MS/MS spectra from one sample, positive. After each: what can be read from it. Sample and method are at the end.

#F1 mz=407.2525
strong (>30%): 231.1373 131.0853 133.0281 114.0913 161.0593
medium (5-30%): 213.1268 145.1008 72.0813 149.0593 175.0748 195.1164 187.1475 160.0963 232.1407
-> Ion formula C22H35N2O5+; adduct and structure open. Elutes at 9.1 min.
Annotated peaks: 231.1373 = C15H19O2+; 213.1268 = C15H17O+; 195.1164 = C15H15+; 187.1475 = C14H19+; 175.0748 = C11H11O2+; 161.0593 = C10H9O2+; 160.0963 = C7H14NO3+; 149.0593 = C9H9O2+; 145.1008 = C11H13+; 133.0281 = C8H5O2+; 131.0853 = C10H11+; 114.0913 = C6H12NO+; 72.0813 = C4H10N+

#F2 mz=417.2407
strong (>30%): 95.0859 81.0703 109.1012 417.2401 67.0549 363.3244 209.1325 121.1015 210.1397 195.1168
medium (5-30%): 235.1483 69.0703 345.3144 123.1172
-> Ion formula C28H33O3+; adduct and structure open. Another ion of the same compound would help confirm this. Elutes at 9.9 min.
Annotated peaks: 417.2401 = C28H33O3+ precursor; 235.1483 = C18H19+; 210.1397 = C16H18+•; 209.1325 = C16H17+; 195.1168 = C15H15+; 123.1172 = C9H15+; 121.1015 = C9H13+; 109.1012 = C8H13+; 95.0859 = C7H11+; 81.0703 = C6H9+; 69.0703 = C5H9+; 67.0549 = C5H7+

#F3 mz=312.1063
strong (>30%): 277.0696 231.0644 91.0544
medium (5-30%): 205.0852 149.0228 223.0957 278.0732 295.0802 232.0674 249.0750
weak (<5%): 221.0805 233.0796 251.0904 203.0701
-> Ion formula C14H18NO7+; adduct and structure open. Elutes at 9.0 min.
Annotated peaks: 295.0802 = C14H15O7+ (loss of NH3); 277.0696 = C14H13O6+ (loss of H2O + NH3); 249.0750 = C13H13O5+ (loss of CH5NO2); 231.0644 = C13H11O4+ (loss of CH7NO3); 223.0957 = C12H15O4+ (loss of C2H3NO3); 221.0805 = C12H13O4+ (loss of C2H5NO3); 205.0852 = C12H13O3+; 149.0228 = C8H5O3+; 91.0544 = C7H7+

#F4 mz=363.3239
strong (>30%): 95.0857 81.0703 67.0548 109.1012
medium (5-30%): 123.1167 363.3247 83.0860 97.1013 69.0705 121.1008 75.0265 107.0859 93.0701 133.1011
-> Ion formula C24H43O2+; adduct and structure open. Class: Fatty Acyls. Elutes at 9.5 min.
Annotated peaks: 363.3247 = C24H43O2+ precursor; 133.1011 = C10H13+; 123.1167 = C9H15+; 121.1008 = C9H13+; 109.1012 = C8H13+; 107.0859 = C8H11+; 97.1013 = C7H13+; 95.0857 = C7H11+; 93.0701 = C7H9+; 83.0860 = C6H11+; 81.0703 = C6H9+; 69.0705 = C5H9+; 67.0548 = C5H7+

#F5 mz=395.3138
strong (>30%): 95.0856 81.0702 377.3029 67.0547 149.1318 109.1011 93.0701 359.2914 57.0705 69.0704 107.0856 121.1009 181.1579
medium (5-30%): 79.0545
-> Ion formula C24H43O4+; adduct and structure open. Elutes at 9.5 min.
Annotated peaks: 181.1579 = C12H21O+; 149.1318 = C11H17+; 121.1009 = C9H13+; 109.1011 = C8H13+; 107.0856 = C8H11+; 95.0856 = C7H11+; 93.0701 = C7H9+; 81.0702 = C6H9+; 79.0545 = C6H7+; 69.0704 = C5H9+; 67.0547 = C5H7+; 57.0705 = C4H9+

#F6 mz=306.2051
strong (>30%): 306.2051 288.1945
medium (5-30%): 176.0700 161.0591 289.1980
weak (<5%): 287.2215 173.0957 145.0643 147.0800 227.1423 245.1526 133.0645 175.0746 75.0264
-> C18H28NO3+; most likely C18H27NO3 as [M+H]+. No structure assigned. Elutes at 9.5 min.
Annotated peaks: 306.2051 = C18H28NO3+ precursor; 288.1945 = C18H26NO2+ (loss of H2O); 227.1423 = C16H19O+ (loss of C2H9NO2); 176.0700 = C10H10NO2+; 173.0957 = C12H13O+; 161.0591 = C10H9O2+; 147.0800 = C10H11O+; 145.0643 = C10H9O+

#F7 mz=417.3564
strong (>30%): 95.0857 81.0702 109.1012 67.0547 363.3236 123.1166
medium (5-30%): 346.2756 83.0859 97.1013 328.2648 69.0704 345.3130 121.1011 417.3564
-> C24H49O5+; most likely C24H48O5 as [M+H]+. No structure assigned. Elutes at 9.7 min.
Annotated peaks: 417.3564 = C24H49O5+ precursor; 123.1166 = C9H15+; 121.1011 = C9H13+; 109.1012 = C8H13+; 97.1013 = C7H13+; 95.0857 = C7H11+; 83.0859 = C6H11+; 81.0702 = C6H9+; 69.0704 = C5H9+; 67.0547 = C5H7+

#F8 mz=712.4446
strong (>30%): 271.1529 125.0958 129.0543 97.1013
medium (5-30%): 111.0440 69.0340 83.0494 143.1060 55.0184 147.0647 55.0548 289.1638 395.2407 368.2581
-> C34H66NO14+; most likely C34H62O14 as [M+NH4]+. No structure assigned. Elutes at 9.7 min.
Annotated peaks: 368.2581 = C24H34NO2+; 289.1638 = C14H25O6+; 271.1529 = C14H23O5+; 147.0647 = C6H11O4+; 143.1060 = C8H15O2+; 129.0543 = C6H9O3+; 125.0958 = C8H13O+; 111.0440 = C6H7O2+; 97.1013 = C7H13+; 83.0494 = C5H7O+; 69.0340 = C4H5O+; 55.0548 = C4H7+; 55.0184 = C3H3O+

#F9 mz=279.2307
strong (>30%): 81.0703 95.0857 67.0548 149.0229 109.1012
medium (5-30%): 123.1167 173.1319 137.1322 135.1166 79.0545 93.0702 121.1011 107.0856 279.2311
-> Ion formula C18H31O2+; adduct and structure open. Class: Fatty Acyls. Elutes at 9.6 min.
Annotated peaks: 279.2311 = C18H31O2+ precursor; 137.1322 = C10H17+; 135.1166 = C10H15+; 123.1167 = C9H15+; 121.1011 = C9H13+; 109.1012 = C8H13+; 107.0856 = C8H11+; 95.0857 = C7H11+; 93.0702 = C7H9+; 81.0703 = C6H9+; 79.0545 = C6H7+; 67.0548 = C5H7+

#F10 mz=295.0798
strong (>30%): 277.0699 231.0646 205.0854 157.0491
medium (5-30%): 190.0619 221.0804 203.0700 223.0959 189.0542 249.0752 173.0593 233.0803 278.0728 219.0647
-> C14H15O7+; most likely C14H14O7 as [M+H]+. No structure assigned. Elutes at 9.0 min.
Annotated peaks: 277.0699 = C14H13O6+ (loss of H2O); 249.0752 = C13H13O5+ (loss of CH2O2); 233.0803 = C13H13O4+ (loss of CH2O3); 231.0646 = C13H11O4+ (loss of CH2O2 + H2O); 223.0959 = C12H15O4+ (loss of C2O3); 221.0804 = C12H13O4+ (loss of C2H2O3); 219.0647 = C12H11O4+ (loss of C2H4O3); 205.0854 = C12H13O3+ (loss of C2H2O4); 203.0700 = C12H11O3+ (loss of C2H4O4); 190.0619 = C11H10O3+•; 189.0542 = C11H9O3+; 173.0593 = C11H9O2+; 157.0491 = C7H9O4+

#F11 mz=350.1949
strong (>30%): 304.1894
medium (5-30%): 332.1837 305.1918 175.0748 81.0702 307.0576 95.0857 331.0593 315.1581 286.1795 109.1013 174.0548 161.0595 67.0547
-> C19H28NO5+; most likely C19H27NO5 as [M+H]+. No structure assigned. Elutes at 9.4 min.
Annotated peaks: 315.1581 = C19H23O4+ (loss of H2O + NH3); 304.1894 = C18H26NO3+ (loss of CH2O2); 286.1795 = C18H24NO2+ (loss of CH2O2 + H2O); 175.0748 = C11H11O2+; 174.0548 = C10H8NO2+; 161.0595 = C10H9O2+; 109.1013 = C8H13+; 95.0857 = C7H11+; 81.0702 = C6H9+; 67.0547 = C5H7+

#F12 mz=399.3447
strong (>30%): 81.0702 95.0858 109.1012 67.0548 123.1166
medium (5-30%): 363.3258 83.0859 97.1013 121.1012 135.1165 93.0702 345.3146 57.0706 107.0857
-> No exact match. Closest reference: 8-hydroxy-8-(3-octyloxiran-2-yl)octanoic acid, CCCCCCCCC1OC1C(O)CCCCCCC(=O)O ([M+H]+ 315.2530), shifted by +84.0939 (+C6H12). So [M+H]+ of C24H46O4. Probably C6H12 more (longer chain); the site is not known. The link is tentative. Elutes at 9.5 min.
Annotated peaks: 363.3258 = C24H43O2+ (loss of 2 H2O); 345.3146 = C24H41O+ (loss of 3 H2O); 135.1165 = C10H15+; 123.1166 = C9H15+; 121.1012 = C9H13+; 109.1012 = C8H13+; 107.0857 = C8H11+; 95.0858 = C7H11+; 93.0702 = C7H9+; 83.0859 = C6H11+; 81.0702 = C6H9+; 67.0548 = C5H7+; 57.0706 = C4H9+

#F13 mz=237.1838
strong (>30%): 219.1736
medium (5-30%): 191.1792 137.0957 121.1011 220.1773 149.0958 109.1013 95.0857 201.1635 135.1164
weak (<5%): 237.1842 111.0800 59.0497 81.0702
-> Ion formula C15H25O2+; adduct and structure open. Class: Prenol lipids. Elutes at 9.2 min.
Annotated peaks: 237.1842 = C15H25O2+ precursor; 219.1736 = C15H23O+ (loss of H2O); 201.1635 = C15H21+ (loss of 2 H2O); 191.1792 = C14H23+ (loss of CH2O2); 149.0958 = C10H13O+ (loss of C5H12O); 137.0957 = C9H13O+; 135.1164 = C10H15+; 121.1011 = C9H13+; 109.1013 = C8H13+; 95.0857 = C7H11+

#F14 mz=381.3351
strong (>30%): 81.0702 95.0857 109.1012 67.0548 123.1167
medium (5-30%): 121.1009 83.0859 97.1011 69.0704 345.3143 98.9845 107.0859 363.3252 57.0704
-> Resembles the [M+H-H2O]+ spectrum of FA 18:1;O2 (m/z 297.2424); the precursor differs by +C6H12. That gives C24H45O3+. Probably C6H12 more (longer chain); the site is not known. The formula is firmer than the structure. Elutes at 9.5 min.
Annotated peaks: 363.3252 = C24H43O2+ (loss of H2O); 345.3143 = C24H41O+ (loss of 2 H2O); 123.1167 = C9H15+; 121.1009 = C9H13+; 109.1012 = C8H13+; 107.0859 = C8H11+; 97.1011 = C7H13+; 95.0857 = C7H11+; 83.0859 = C6H11+; 81.0702 = C6H9+; 69.0704 = C5H9+; 67.0548 = C5H7+; 57.0704 = C4H9+

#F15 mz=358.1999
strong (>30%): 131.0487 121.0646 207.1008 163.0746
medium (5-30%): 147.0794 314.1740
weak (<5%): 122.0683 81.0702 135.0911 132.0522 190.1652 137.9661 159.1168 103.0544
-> Ion formula C21H28NO4+; adduct and structure open. Elutes at 9.4 min.
Annotated peaks: 314.1740 = C19H24NO3+ (loss of C2H4O); 207.1008 = C12H15O3+; 163.0746 = C10H11O2+; 147.0794 = C10H11O+; 131.0487 = C9H7O+; 121.0646 = C8H9O+; 81.0702 = C6H9+

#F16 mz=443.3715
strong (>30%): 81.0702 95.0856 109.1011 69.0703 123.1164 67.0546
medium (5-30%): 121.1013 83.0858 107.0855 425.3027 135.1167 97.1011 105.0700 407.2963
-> Best ion formula, uncertain: C26H51O5+. Elutes at 9.5 min.
Annotated peaks: 135.1167 = C10H15+; 123.1164 = C9H15+; 121.1013 = C9H13+; 109.1011 = C8H13+; 107.0855 = C8H11+; 105.0700 = C8H9+; 97.1011 = C7H13+; 95.0856 = C7H11+; 83.0858 = C6H11+; 81.0702 = C6H9+; 69.0703 = C5H9+; 67.0546 = C5H7+

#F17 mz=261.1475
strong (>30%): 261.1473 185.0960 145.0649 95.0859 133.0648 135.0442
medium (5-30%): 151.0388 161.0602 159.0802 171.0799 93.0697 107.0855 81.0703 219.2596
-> Ion formula C16H21O3+; adduct and structure open. Elutes at 9.2 min.
Annotated peaks: 261.1473 = C16H21O3+ precursor; 185.0960 = C13H13O+ (loss of C3H8O2); 171.0799 = C12H11O+ (loss of C4H10O2); 161.0602 = C10H9O2+; 159.0802 = C11H11O+; 151.0388 = C8H7O3+; 145.0649 = C10H9O+; 135.0442 = C8H7O2+; 133.0648 = C9H9O+; 107.0855 = C8H11+; 95.0859 = C7H11+; 93.0697 = C7H9+; 81.0703 = C6H9+
Candidates, with the chance of each: 2-hydroxy-6-(8-oxononyl)benzoic acid, CC(=O)CCCCCCCc1cccc(O)c1C(=O)O as [M+H-H2O]+, p=0.29; CC(=O)CCCCCC1Cc2ccccc2C(=O)O1 as [M+H]+ (in silico), p=0.03; not listed, p=0.68

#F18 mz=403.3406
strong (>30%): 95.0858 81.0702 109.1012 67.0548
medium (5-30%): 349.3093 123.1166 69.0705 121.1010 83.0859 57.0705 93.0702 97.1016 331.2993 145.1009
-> C23H47O5+; most likely C23H46O5 as [M+H]+. No structure assigned. Class: Fatty Acyls. Elutes at 9.3 min.
Annotated peaks: 349.3093 = C23H41O2+ (loss of 3 H2O); 331.2993 = C23H39O+ (loss of H8O4); 145.1009 = C11H13+; 123.1166 = C9H15+; 121.1010 = C9H13+; 109.1012 = C8H13+; 97.1016 = C7H13+; 95.0858 = C7H11+; 93.0702 = C7H9+; 83.0859 = C6H11+; 81.0702 = C6H9+; 69.0705 = C5H9+; 67.0548 = C5H7+; 57.0705 = C4H9+

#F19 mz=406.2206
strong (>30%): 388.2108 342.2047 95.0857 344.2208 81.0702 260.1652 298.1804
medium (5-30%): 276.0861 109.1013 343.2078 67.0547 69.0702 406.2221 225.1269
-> C22H32NO6+; most likely C22H31NO6 as [M+H]+. No structure assigned. Elutes at 9.7 min.
Annotated peaks: 406.2221 = C22H32NO6+ precursor; 388.2108 = C22H30NO5+ (loss of H2O); 344.2208 = C21H30NO3+ (loss of CH2O3); 342.2047 = C21H28NO3+ (loss of CH2O2 + H2O); 298.1804 = C19H24NO2+; 276.0861 = C14H14NO5+; 260.1652 = C16H22NO2+; 225.1269 = C16H17O+; 109.1013 = C8H13+; 95.0857 = C7H11+; 81.0702 = C6H9+; 69.0702 = C5H9+; 67.0547 = C5H7+

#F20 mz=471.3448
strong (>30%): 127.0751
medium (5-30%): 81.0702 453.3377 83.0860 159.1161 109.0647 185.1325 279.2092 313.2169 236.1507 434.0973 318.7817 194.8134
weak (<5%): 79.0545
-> Ion formula C30H47O4+; adduct and structure open. Class: Steroids and steroid derivatives. Elutes at 9.1 min.
Annotated peaks: 453.3377 = C30H45O3+ (loss of H2O); 313.2169 = C21H29O2+; 185.1325 = C14H17+; 159.1161 = C12H15+; 127.0751 = C7H11O2+; 109.0647 = C7H9O+; 83.0860 = C6H11+; 81.0702 = C6H9+; 79.0545 = C6H7+

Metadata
The study covers: Bacteria, Fungi
Acquired on: Q Exactive Plus
Material: building material coupon swab
Setting: high humidity chamber (94% relative humidity)
Study: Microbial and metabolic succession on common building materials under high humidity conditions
Tags: metabolomics, built environment
